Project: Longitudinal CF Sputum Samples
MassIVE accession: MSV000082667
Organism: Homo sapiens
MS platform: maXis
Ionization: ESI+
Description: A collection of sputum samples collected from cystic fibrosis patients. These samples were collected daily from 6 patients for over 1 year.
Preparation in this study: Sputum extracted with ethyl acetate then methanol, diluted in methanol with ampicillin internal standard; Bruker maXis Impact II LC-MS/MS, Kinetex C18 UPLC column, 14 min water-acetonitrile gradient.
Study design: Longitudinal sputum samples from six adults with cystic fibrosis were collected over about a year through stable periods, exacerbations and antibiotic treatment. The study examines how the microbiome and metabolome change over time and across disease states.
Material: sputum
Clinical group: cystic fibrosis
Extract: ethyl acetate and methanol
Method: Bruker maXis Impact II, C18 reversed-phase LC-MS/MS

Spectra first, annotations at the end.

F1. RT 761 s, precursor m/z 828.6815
146.983 = 8
147.980 = 4
184.074 = 100 [C5H15NO4P+]
449.769 = 3
645.481 = 13
646.490 = 11
649.520 = 6 [C36H74O7P+]
747.507 = 4
768.482 = 4
769.473 = 10
770.493 = 4
772.487 = 4
774.510 = 4
826.581 = 5
F2. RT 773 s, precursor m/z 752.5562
164.009 = 15
184.073 = 34 [C5H15NO4P+]
203.181 = 16
307.298 = 18
361.274 = 100 [C23H37O3+]
362.275 = 25
387.289 = 17 [C25H39O3+]
389.304 = 27 [C25H41O3+]
392.292 = 23 [C20H43NO4P+]
611.538 = 10 [C41H71O3+]
613.559 = 11
707.491 = 11
709.517 = 10 [C41H74O7P+ (loss of C2H5N)]
752.553 = 12 [precursor]
F3. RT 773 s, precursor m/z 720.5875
97.105 = 4
129.073 = 5
184.074 = 100 [C5H15NO4P+]
185.078 = 6
203.179 = 5 [C15H23+]
265.255 = 5
361.273 = 48 [C23H37O3+]
364.258 = 6
536.260 = 5
577.519 = 17 [C37H69O4+]
578.527 = 8 [C33H73NO4P+]
583.499 = 8
681.471 = 14
720.580 = 5

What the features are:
F1 (828.6815): Ion C48H95NO7P+, likely [M+H]+ of C48H94NO7P; structure open.
F2 (752.5562): The ion is C43H79NO7P+. Class: Glycerophospholipids.
F3 (720.5875): Level 3: PC O-32:0 | C40H82NO7P | [M+H]+. Sum composition; the individual chains are not resolved.
